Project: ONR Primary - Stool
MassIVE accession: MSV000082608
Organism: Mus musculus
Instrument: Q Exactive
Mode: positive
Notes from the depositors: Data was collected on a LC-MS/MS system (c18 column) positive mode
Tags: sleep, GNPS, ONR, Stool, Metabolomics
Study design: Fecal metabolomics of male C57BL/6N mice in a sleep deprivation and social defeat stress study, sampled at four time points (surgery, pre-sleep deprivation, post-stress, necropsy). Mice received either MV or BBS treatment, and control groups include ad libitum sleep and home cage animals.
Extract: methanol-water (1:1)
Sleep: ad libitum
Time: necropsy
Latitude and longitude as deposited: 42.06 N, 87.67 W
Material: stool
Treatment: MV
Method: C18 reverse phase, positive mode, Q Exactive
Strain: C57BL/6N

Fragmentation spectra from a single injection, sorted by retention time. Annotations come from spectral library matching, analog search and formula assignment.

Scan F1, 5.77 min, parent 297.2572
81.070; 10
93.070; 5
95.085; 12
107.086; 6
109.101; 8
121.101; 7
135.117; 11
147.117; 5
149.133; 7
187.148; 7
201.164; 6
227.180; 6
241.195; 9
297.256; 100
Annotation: Composition C22H33+; not identified further. (p = 0.94).
Peak formulas, by exact mass: m/z 297.256 precursor | m/z 241.195 C18H25+ (loss of C4H8) | m/z 227.180 C17H23+ (loss of C5H10) | m/z 201.164 C15H21+ (loss of C7H12) | m/z 187.148 C14H19+ | m/z 149.133 C11H17+ | m/z 147.117 C11H15+ | m/z 135.117 C10H15+ | m/z 121.101 C9H13+ | m/z 109.101 C8H13+ | m/z 107.086 C8H11+ | m/z 95.085 C7H11+ | m/z 93.070 C7H9+ | m/z 81.070 C6H9+

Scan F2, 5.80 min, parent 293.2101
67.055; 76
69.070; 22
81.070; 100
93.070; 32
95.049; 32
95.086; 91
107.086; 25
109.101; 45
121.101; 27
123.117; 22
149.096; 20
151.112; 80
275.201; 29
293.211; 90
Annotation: Composition C18H29O3+; not identified further. (p = 1.00).
Peak formulas, by exact mass: m/z 293.211 precursor | m/z 275.201 C18H27O2+ (loss of H2O) | m/z 151.112 C10H15O+ | m/z 149.096 C10H13O+ | m/z 123.117 C9H15+ | m/z 121.101 C9H13+ | m/z 109.101 C8H13+ | m/z 107.086 C8H11+ | m/z 95.086 C7H11+ | m/z 95.049 C6H7O+ | m/z 93.070 C7H9+ | m/z 81.070 C6H9+ | m/z 69.070 C5H9+ | m/z 67.055 C5H7+

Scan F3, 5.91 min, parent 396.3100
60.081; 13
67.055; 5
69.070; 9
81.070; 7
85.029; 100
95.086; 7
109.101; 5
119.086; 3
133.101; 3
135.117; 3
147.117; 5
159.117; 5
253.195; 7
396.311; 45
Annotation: Composition C23H42NO4+; not identified further. Class: Fatty Acyls. (p = 1.00).
Peak formulas, by exact mass: m/z 396.311 precursor | m/z 159.117 C12H15+ | m/z 147.117 C11H15+ | m/z 109.101 C8H13+ | m/z 95.086 C7H11+ | m/z 85.029 C4H5O2+ | m/z 81.070 C6H9+ | m/z 69.070 C5H9+ | m/z 67.055 C5H7+ | m/z 60.081 C3H10N+

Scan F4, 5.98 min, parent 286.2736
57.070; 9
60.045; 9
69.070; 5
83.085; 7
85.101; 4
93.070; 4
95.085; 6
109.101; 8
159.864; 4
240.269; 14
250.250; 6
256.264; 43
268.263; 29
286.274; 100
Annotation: Composition C17H36NO2+; not identified further. (p = 1.00).
Peak formulas, by exact mass: m/z 286.274 precursor | m/z 268.263 C17H34NO+ (loss of H2O) | m/z 256.264 C16H34NO+ (loss of CH2O) | m/z 240.269 C16H34N+ (loss of CH2O2) | m/z 109.101 C8H13+ | m/z 95.085 C7H11+ | m/z 93.070 C7H9+ | m/z 85.101 C6H13+ | m/z 83.085 C6H11+ | m/z 69.070 C5H9+ | m/z 60.045 C2H6NO+ | m/z 57.070 C4H9+

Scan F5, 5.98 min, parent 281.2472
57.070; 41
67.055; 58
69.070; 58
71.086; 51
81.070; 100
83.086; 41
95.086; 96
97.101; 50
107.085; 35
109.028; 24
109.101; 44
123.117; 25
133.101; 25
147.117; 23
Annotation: Composition C18H33O2+; not identified further. (p = 1.00).
Peak formulas, by exact mass: m/z 147.117 C11H15+ | m/z 133.101 C10H13+ | m/z 123.117 C9H15+ | m/z 109.101 C8H13+ | m/z 107.085 C8H11+ | m/z 97.101 C7H13+ | m/z 95.086 C7H11+ | m/z 83.086 C6H11+ | m/z 81.070 C6H9+ | m/z 71.086 C5H11+ | m/z 69.070 C5H9+ | m/z 67.055 C5H7+ | m/z 57.070 C4H9+

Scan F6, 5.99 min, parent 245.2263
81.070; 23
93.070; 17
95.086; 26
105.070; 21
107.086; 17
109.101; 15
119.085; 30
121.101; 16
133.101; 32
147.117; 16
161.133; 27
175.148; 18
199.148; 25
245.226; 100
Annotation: Composition C18H29+; not identified further. (p = 1.00).
Peak formulas, by exact mass: m/z 245.226 precursor | m/z 175.148 C13H19+ (loss of C5H10) | m/z 161.133 C12H17+ (loss of C6H12) | m/z 147.117 C11H15+ (loss of C7H14) | m/z 133.101 C10H13+ | m/z 121.101 C9H13+ | m/z 119.085 C9H11+ | m/z 109.101 C8H13+ | m/z 107.086 C8H11+ | m/z 105.070 C8H9+ | m/z 95.086 C7H11+ | m/z 93.070 C7H9+ | m/z 81.070 C6H9+

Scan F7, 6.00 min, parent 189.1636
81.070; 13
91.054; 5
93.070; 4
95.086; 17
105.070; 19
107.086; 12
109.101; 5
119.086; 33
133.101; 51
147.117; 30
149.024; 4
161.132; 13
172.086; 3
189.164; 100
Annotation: Composition C14H21+; not identified further. (p = 1.00).
Peak formulas, by exact mass: m/z 189.164 precursor | m/z 161.132 C12H17+ (loss of C2H4) | m/z 147.117 C11H15+ (loss of C3H6) | m/z 133.101 C10H13+ (loss of C4H8) | m/z 119.086 C9H11+ (loss of C5H10) | m/z 109.101 C8H13+ (loss of C6H8) | m/z 107.086 C8H11+ (loss of C6H10) | m/z 105.070 C8H9+ (loss of C6H12) | m/z 95.086 C7H11+ (loss of C7H10) | m/z 93.070 C7H9+ (loss of C7H12) | m/z 91.054 C7H7+ (loss of C7H14) | m/z 81.070 C6H9+

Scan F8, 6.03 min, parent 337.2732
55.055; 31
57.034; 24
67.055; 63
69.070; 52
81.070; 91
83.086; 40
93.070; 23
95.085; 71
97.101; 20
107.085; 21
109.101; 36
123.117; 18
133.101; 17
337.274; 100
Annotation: Composition C21H37O3+; not identified further. (p = 1.00).
Peak formulas, by exact mass: m/z 337.274 precursor | m/z 133.101 C10H13+ | m/z 123.117 C9H15+ | m/z 109.101 C8H13+ | m/z 107.085 C8H11+ | m/z 97.101 C7H13+ | m/z 95.085 C7H11+ | m/z 93.070 C7H9+ | m/z 83.086 C6H11+ | m/z 81.070 C6H9+ | m/z 69.070 C5H9+ | m/z 67.055 C5H7+ | m/z 57.034 C3H5O+ | m/z 55.055 C4H7+

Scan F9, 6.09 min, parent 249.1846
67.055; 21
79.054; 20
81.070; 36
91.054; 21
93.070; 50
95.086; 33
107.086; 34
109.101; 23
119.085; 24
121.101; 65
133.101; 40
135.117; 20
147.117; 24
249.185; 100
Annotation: Composition C16H25O2+; not identified further. (p = 1.00).
Peak formulas, by exact mass: m/z 249.185 precursor | m/z 147.117 C11H15+ | m/z 135.117 C10H15+ | m/z 133.101 C10H13+ | m/z 121.101 C9H13+ | m/z 119.085 C9H11+ | m/z 109.101 C8H13+ | m/z 107.086 C8H11+ | m/z 95.086 C7H11+ | m/z 93.070 C7H9+ | m/z 91.054 C7H7+ | m/z 81.070 C6H9+ | m/z 79.054 C6H7+ | m/z 67.055 C5H7+

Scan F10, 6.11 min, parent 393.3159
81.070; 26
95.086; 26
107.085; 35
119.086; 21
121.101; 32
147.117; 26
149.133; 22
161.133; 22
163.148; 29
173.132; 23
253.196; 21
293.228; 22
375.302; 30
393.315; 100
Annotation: Composition C28H41O+; not identified further. (p = 0.90).
Peak formulas, by exact mass: m/z 393.315 precursor | m/z 253.196 C19H25+ | m/z 173.132 C13H17+ | m/z 163.148 C12H19+ | m/z 161.133 C12H17+ | m/z 149.133 C11H17+ | m/z 147.117 C11H15+ | m/z 121.101 C9H13+ | m/z 119.086 C9H11+ | m/z 107.085 C8H11+ | m/z 95.086 C7H11+ | m/z 81.070 C6H9+

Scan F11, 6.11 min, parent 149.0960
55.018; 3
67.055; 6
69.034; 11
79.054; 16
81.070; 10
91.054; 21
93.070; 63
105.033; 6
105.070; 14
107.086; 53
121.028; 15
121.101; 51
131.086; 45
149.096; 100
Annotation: Composition C10H13O+; not identified further. (p = 1.00).
Peak formulas, by exact mass: m/z 149.096 precursor | m/z 131.086 C10H11+ (loss of H2O) | m/z 121.101 C9H13+ (loss of CO) | m/z 107.086 C8H11+ (loss of C2H2O) | m/z 105.070 C8H9+ (loss of C2H4O) | m/z 105.033 C7H5O+ (loss of C3H8) | m/z 93.070 C7H9+ (loss of C3H4O) | m/z 91.054 C7H7+ (loss of C3H6O) | m/z 81.070 C6H9+ (loss of C4H4O) | m/z 79.054 C6H7+ (loss of C4H6O) | m/z 69.034 C4H5O+ (loss of C6H8) | m/z 67.055 C5H7+ (loss of C5H6O) | m/z 55.018 C3H3O+ (loss of C7H10)

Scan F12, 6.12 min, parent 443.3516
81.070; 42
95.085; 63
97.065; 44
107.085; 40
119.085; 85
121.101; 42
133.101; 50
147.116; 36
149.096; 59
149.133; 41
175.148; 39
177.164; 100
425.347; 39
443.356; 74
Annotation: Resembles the [M+H]+ spectrum of a known compound (C=C(C)C1CCC2(C(=O)O)CCC3(C)C(CCC4C5(C)CCC(=O)C(C)(C)C5C(O)CC43C)C12, m/z 471.3469); the precursor differs by -CO. 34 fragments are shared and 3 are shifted. Formula C29H46O3, [M+H]+. The formula is firmer than the structure.
Peak formulas, by exact mass: m/z 443.356 precursor | m/z 177.164 C13H21+ | m/z 175.148 C13H19+ | m/z 149.133 C11H17+ | m/z 147.116 C11H15+ | m/z 133.101 C10H13+ | m/z 121.101 C9H13+ | m/z 119.085 C9H11+ | m/z 107.085 C8H11+ | m/z 95.085 C7H11+ | m/z 81.070 C6H9+

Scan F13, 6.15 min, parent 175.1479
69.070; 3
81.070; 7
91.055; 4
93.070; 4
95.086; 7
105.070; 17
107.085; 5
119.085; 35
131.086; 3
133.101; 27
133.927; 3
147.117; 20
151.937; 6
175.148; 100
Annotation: Composition C13H19+; not identified further. (p = 1.00).
Peak formulas, by exact mass: m/z 175.148 precursor | m/z 147.117 C11H15+ (loss of C2H4) | m/z 133.101 C10H13+ (loss of C3H6) | m/z 131.086 C10H11+ (loss of C3H8) | m/z 119.085 C9H11+ (loss of C4H8) | m/z 107.085 C8H11+ (loss of C5H8) | m/z 105.070 C8H9+ (loss of C5H10) | m/z 95.086 C7H11+ (loss of C6H8) | m/z 93.070 C7H9+ (loss of C6H10) | m/z 91.055 C7H7+ (loss of C6H12) | m/z 81.070 C6H9+ (loss of C7H10) | m/z 69.070 C5H9+
Chance of each structure for C13H20O [M+H-H2O]+: 2,5,5-trimethyl-1,3,6,7-tetrahydronaphthalen-2-ol, CC1(O)CC=C2C(=CCCC2(C)C)C1, p=0.12 | CC1=CC2=CC(O)CC(C)(C)C2CC1 (in silico), p=0.03 | something else, p=0.85

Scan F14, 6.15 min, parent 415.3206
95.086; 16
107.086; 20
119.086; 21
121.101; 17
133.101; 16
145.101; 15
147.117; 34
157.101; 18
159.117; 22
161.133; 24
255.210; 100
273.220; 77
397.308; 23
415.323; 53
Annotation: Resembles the [M+H]+ spectrum of Tigogenin (CC1CCC2(OC1)OC1CC3C4CCC5CC(O)CCC5(C)C4CCC3(C)C1C2C, m/z 417.3363); the precursor differs by -H2. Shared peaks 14, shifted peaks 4. That gives C27H42O3 ([M+H]+). Treat the relationship as a lead only.
Peak formulas, by exact mass: m/z 415.323 precursor | m/z 273.220 C19H29O+ | m/z 255.210 C19H27+ | m/z 161.133 C12H17+ | m/z 159.117 C12H15+ | m/z 157.101 C12H13+ | m/z 147.117 C11H15+ | m/z 145.101 C11H13+ | m/z 133.101 C10H13+ | m/z 121.101 C9H13+ | m/z 119.086 C9H11+ | m/z 107.086 C8H11+ | m/z 95.086 C7H11+

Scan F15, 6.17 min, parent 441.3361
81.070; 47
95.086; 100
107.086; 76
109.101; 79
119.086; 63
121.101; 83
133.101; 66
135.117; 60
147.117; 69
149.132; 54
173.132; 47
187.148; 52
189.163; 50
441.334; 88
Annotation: Composition C29H45O3+; not identified further. (p = 1.00).
Peak formulas, by exact mass: m/z 441.334 precursor | m/z 189.163 C14H21+ | m/z 187.148 C14H19+ | m/z 173.132 C13H17+ | m/z 149.132 C11H17+ | m/z 147.117 C11H15+ | m/z 135.117 C10H15+ | m/z 133.101 C10H13+ | m/z 121.101 C9H13+ | m/z 119.086 C9H11+ | m/z 109.101 C8H13+ | m/z 107.086 C8H11+ | m/z 95.086 C7H11+ | m/z 81.070 C6H9+

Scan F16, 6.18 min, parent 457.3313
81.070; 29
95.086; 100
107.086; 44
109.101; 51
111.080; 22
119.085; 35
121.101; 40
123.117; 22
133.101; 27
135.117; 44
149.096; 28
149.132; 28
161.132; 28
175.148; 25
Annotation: Composition C29H45O4+; not identified further. (p = 1.00).
Peak formulas, by exact mass: m/z 175.148 C13H19+ | m/z 161.132 C12H17+ | m/z 149.132 C11H17+ | m/z 149.096 C10H13O+ | m/z 135.117 C10H15+ | m/z 133.101 C10H13+ | m/z 123.117 C9H15+ | m/z 121.101 C9H13+ | m/z 119.085 C9H11+ | m/z 111.080 C7H11O+ | m/z 109.101 C8H13+ | m/z 107.086 C8H11+ | m/z 95.086 C7H11+ | m/z 81.070 C6H9+

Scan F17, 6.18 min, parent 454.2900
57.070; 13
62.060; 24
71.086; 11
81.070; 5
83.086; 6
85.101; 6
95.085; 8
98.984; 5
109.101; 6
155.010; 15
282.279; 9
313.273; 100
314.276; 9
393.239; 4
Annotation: LPE 16:0, C21H44NO7P, [M+H]+; lysophosphatidylethanolamine by its class-specific fragments.
Peak formulas, by exact mass: m/z 313.273 C19H37O3+ | m/z 282.279 C18H36NO+ | m/z 155.010 C3H8O5P+ | m/z 109.101 C8H13+ | m/z 98.984 H4O4P+ | m/z 95.085 C7H11+ | m/z 85.101 C6H13+ | m/z 83.086 C6H11+ | m/z 81.070 C6H9+ | m/z 71.086 C5H11+ | m/z 62.060 C2H8NO+ | m/z 57.070 C4H9+

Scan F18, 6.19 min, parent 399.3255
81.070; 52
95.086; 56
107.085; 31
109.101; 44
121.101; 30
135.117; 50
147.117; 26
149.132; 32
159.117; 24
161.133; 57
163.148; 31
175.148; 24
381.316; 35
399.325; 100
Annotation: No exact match. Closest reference: 24(S)-hydroxycholesterol, CC(C)C(O)CCC(C)C1CCC2C3CC=C4CC(O)CCC4(C)C3CCC12C ([M+H-H2O]+ 385.3465), shifted by +13.9793 (+O -H2). 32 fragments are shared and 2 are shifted. That gives C27H43O2+. Likely change: CH2 oxidized to a carbonyl. The link is tentative.
Peak formulas, by exact mass: m/z 399.325 precursor | m/z 381.316 C27H41O+ (loss of H2O) | m/z 175.148 C13H19+ | m/z 163.148 C12H19+ | m/z 161.133 C12H17+ | m/z 159.117 C12H15+ | m/z 149.132 C11H17+ | m/z 147.117 C11H15+ | m/z 135.117 C10H15+ | m/z 121.101 C9H13+ | m/z 109.101 C8H13+ | m/z 107.085 C8H11+ | m/z 95.086 C7H11+ | m/z 81.070 C6H9+

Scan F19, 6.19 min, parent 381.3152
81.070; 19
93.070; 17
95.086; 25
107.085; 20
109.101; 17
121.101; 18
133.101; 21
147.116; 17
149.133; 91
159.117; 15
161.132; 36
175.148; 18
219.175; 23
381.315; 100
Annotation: Composition C27H41O+; not identified further. (p = 0.99).
Peak formulas, by exact mass: m/z 381.315 precursor | m/z 219.175 C15H23O+ | m/z 175.148 C13H19+ | m/z 161.132 C12H17+ | m/z 159.117 C12H15+ | m/z 149.133 C11H17+ | m/z 147.116 C11H15+ | m/z 133.101 C10H13+ | m/z 121.101 C9H13+ | m/z 109.101 C8H13+ | m/z 107.085 C8H11+ | m/z 95.086 C7H11+ | m/z 93.070 C7H9+ | m/z 81.070 C6H9+

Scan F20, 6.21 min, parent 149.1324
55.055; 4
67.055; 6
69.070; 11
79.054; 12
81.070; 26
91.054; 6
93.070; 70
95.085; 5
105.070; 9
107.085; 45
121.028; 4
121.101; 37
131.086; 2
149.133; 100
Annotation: Composition C11H17+; not identified further. (p = 1.00).
Peak formulas, by exact mass: m/z 149.133 precursor | m/z 121.101 C9H13+ (loss of C2H4) | m/z 107.085 C8H11+ (loss of C3H6) | m/z 105.070 C8H9+ (loss of C3H8) | m/z 95.085 C7H11+ (loss of C4H6) | m/z 93.070 C7H9+ (loss of C4H8) | m/z 91.054 C7H7+ (loss of C4H10) | m/z 81.070 C6H9+ (loss of C5H8) | m/z 79.054 C6H7+ (loss of C5H10) | m/z 69.070 C5H9+ (loss of C6H8) | m/z 67.055 C5H7+ (loss of C6H10) | m/z 55.055 C4H7+ (loss of C7H10)

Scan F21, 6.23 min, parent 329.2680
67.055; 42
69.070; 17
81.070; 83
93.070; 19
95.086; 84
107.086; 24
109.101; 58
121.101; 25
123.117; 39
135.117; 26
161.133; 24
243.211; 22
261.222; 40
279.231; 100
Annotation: Level 3: related to the [M+H]+ ion of 8-hydroxy-8-(3-octyloxiran-2-yl)octanoic acid, CCCCCCCCC1OC1C(O)CCCCCCC(=O)O, with +CH2 (+14.0157 Da). (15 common, 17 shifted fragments) That gives C19H36O4 ([M+H]+). Reads as one more CH2 (methylated form or homolog). The scaffold is a hypothesis.
Peak formulas, by exact mass: m/z 279.231 C18H31O2+ (loss of CH6O2) | m/z 261.222 C18H29O+ (loss of CH8O3) | m/z 243.211 C18H27+ (loss of CH10O4) | m/z 161.133 C12H17+ | m/z 135.117 C10H15+ | m/z 123.117 C9H15+ | m/z 121.101 C9H13+ | m/z 109.101 C8H13+ | m/z 107.086 C8H11+ | m/z 95.086 C7H11+ | m/z 93.070 C7H9+ | m/z 81.070 C6H9+

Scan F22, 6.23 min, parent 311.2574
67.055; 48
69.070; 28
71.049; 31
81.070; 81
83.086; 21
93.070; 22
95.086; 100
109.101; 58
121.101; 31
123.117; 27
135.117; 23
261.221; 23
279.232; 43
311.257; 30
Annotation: Composition C19H35O3+; not identified further. (p = 1.00).
Peak formulas, by exact mass: m/z 311.257 precursor | m/z 279.232 C18H31O2+ (loss of CH4O) | m/z 261.221 C18H29O+ (loss of CH6O2) | m/z 135.117 C10H15+ | m/z 123.117 C9H15+ | m/z 121.101 C9H13+ | m/z 109.101 C8H13+ | m/z 95.086 C7H11+ | m/z 93.070 C7H9+ | m/z 83.086 C6H11+ | m/z 81.070 C6H9+ | m/z 71.049 C4H7O+ | m/z 69.070 C5H9+ | m/z 67.055 C5H7+

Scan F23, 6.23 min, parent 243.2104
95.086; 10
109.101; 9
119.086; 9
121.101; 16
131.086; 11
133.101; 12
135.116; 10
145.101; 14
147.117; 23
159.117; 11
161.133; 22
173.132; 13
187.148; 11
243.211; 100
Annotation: Composition C18H27+; not identified further. (p = 1.00).
Peak formulas, by exact mass: m/z 243.211 precursor | m/z 187.148 C14H19+ (loss of C4H8) | m/z 173.132 C13H17+ (loss of C5H10) | m/z 161.133 C12H17+ (loss of C6H10) | m/z 159.117 C12H15+ (loss of C6H12) | m/z 147.117 C11H15+ (loss of C7H12) | m/z 145.101 C11H13+ (loss of C7H14) | m/z 135.116 C10H15+ | m/z 133.101 C10H13+ | m/z 131.086 C10H11+ | m/z 121.101 C9H13+ | m/z 119.086 C9H11+ | m/z 109.101 C8H13+ | m/z 95.086 C7H11+

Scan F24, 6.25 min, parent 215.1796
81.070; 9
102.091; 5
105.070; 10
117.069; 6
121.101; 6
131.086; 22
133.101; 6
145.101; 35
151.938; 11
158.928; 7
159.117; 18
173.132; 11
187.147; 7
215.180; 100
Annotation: Composition C16H23+; not identified further. (p = 0.99).
Peak formulas, by exact mass: m/z 215.180 precursor | m/z 187.147 C14H19+ (loss of C2H4) | m/z 173.132 C13H17+ (loss of C3H6) | m/z 159.117 C12H15+ (loss of C4H8) | m/z 145.101 C11H13+ (loss of C5H10) | m/z 133.101 C10H13+ (loss of C6H10) | m/z 131.086 C10H11+ (loss of C6H12) | m/z 121.101 C9H13+ (loss of C7H10) | m/z 117.069 C9H9+ (loss of C7H14) | m/z 105.070 C8H9+ | m/z 81.070 C6H9+

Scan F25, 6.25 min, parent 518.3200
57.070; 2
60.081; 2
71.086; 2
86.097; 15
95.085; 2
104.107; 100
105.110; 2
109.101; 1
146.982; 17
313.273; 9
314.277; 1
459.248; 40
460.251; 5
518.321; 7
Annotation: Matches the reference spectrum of LPC 16:0: C24H50NO7P, ion [M+Na]+. The spectrum gives chain length, not branching or attachment site.
Peak formulas, by exact mass: m/z 518.321 precursor | m/z 459.248 C21H41NaO7P+ (loss of C3H9N) | m/z 313.273 C19H37O3+ | m/z 146.982 C2H5NaO4P+ | m/z 104.107 C5H14NO+ | m/z 95.085 C7H11+ | m/z 86.097 C5H12N+ | m/z 71.086 C5H11+ | m/z 60.081 C3H10N+ | m/z 57.070 C4H9+

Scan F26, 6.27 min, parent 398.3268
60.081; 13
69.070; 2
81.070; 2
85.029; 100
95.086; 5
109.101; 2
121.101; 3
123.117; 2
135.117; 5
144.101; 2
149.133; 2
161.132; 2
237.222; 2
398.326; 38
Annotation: acylcarnitine; CAR 16:1; C23H43NO4; [M+H]+.
Peak formulas, by exact mass: m/z 398.326 precursor | m/z 135.117 C10H15+ | m/z 95.086 C7H11+ | m/z 85.029 C4H5O2+ | m/z 60.081 C3H10N+

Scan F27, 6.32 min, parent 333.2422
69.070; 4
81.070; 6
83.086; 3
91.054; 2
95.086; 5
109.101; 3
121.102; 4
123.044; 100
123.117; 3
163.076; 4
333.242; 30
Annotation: Composition C21H33O3+; not identified further. (p = 0.99).
Peak formulas, by exact mass: m/z 333.242 precursor | m/z 123.044 C7H7O2+ | m/z 121.102 C9H13+ | m/z 95.086 C7H11+ | m/z 81.070 C6H9+

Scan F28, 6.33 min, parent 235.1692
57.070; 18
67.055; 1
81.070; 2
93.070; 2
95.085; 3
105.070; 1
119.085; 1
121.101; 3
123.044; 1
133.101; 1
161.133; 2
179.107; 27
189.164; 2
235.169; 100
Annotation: Composition C15H23O2+; not identified further. (p = 1.00).
Peak formulas, by exact mass: m/z 235.169 precursor | m/z 189.164 C14H21+ (loss of CH2O2) | m/z 179.107 C11H15O2+ (loss of C4H8) | m/z 161.133 C12H17+ (loss of C3H6O2) | m/z 133.101 C10H13+ | m/z 123.044 C7H7O2+ | m/z 121.101 C9H13+ | m/z 119.085 C9H11+ | m/z 105.070 C8H9+ | m/z 95.085 C7H11+ | m/z 93.070 C7H9+ | m/z 81.070 C6H9+ | m/z 67.055 C5H7+ | m/z 57.070 C4H9+

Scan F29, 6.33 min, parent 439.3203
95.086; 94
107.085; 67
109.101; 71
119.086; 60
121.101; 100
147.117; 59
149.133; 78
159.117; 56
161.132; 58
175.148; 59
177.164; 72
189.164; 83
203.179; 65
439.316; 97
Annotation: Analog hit: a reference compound | CC(=CCCC(C)C1CCC2(C)C3=CCC4C(C)(C)C(=O)CCC4(C)C3CCC12C)C(=O)O | [M+H]+ | delta -16.0313 | -CH4. 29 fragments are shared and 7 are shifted. So [M+H]+ of C29H42O3. The scaffold is a hypothesis.
Peak formulas, by exact mass: m/z 439.316 precursor | m/z 203.179 C15H23+ | m/z 189.164 C14H21+ | m/z 175.148 C13H19+ | m/z 161.132 C12H17+ | m/z 159.117 C12H15+ | m/z 149.133 C11H17+ | m/z 147.117 C11H15+ | m/z 121.101 C9H13+ | m/z 119.086 C9H11+ | m/z 109.101 C8H13+ | m/z 107.085 C8H11+ | m/z 95.086 C7H11+

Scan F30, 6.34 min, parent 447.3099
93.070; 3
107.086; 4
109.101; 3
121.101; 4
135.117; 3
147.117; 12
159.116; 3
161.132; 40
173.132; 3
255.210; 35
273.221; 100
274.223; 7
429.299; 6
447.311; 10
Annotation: Composition C27H43O5+; not identified further. (p = 1.00).
Peak formulas, by exact mass: m/z 447.311 precursor | m/z 429.299 C27H41O4+ (loss of H2O) | m/z 273.221 C19H29O+ | m/z 255.210 C19H27+ | m/z 161.132 C12H17+ | m/z 147.117 C11H15+ | m/z 107.086 C8H11+

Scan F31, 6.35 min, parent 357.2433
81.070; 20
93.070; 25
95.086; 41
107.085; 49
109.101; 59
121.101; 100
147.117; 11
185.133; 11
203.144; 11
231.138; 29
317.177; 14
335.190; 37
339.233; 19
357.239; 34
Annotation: Composition C23H33O3+; not identified further. (p = 0.99).
Peak formulas, by exact mass: m/z 357.239 precursor | m/z 339.233 C23H31O2+ (loss of H2O) | m/z 231.138 C15H19O2+ | m/z 203.144 C14H19O+ | m/z 185.133 C14H17+ | m/z 147.117 C11H15+ | m/z 121.101 C9H13+ | m/z 109.101 C8H13+ | m/z 107.085 C8H11+ | m/z 95.086 C7H11+ | m/z 93.070 C7H9+ | m/z 81.070 C6H9+

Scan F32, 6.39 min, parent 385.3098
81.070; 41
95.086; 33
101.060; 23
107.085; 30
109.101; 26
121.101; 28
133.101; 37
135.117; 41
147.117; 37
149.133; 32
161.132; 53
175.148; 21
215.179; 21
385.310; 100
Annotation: Composition C26H41O2+; not identified further. Class: Steroids and steroid derivatives. (p = 1.00).
Peak formulas, by exact mass: m/z 385.310 precursor | m/z 215.179 C16H23+ | m/z 175.148 C13H19+ | m/z 161.132 C12H17+ | m/z 149.133 C11H17+ | m/z 147.117 C11H15+ | m/z 135.117 C10H15+ | m/z 133.101 C10H13+ | m/z 121.101 C9H13+ | m/z 109.101 C8H13+ | m/z 107.085 C8H11+ | m/z 101.060 C5H9O2+ | m/z 95.086 C7H11+ | m/z 81.070 C6H9+

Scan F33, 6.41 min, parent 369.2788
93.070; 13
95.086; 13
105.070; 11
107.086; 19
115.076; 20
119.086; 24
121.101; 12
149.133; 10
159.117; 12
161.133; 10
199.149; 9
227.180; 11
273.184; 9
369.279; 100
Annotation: Ion C25H37O2+, likely [M+H-2H2O]+ of C25H40O4; structure open. (p = 0.80).
Peak formulas, by exact mass: m/z 369.279 precursor | m/z 273.184 C18H25O2+ (loss of C7H12) | m/z 227.180 C17H23+ | m/z 199.149 C15H19+ | m/z 161.133 C12H17+ | m/z 159.117 C12H15+ | m/z 149.133 C11H17+ | m/z 121.101 C9H13+ | m/z 119.086 C9H11+ | m/z 115.076 C6H11O2+ | m/z 107.086 C8H11+ | m/z 105.070 C8H9+ | m/z 95.086 C7H11+ | m/z 93.070 C7H9+
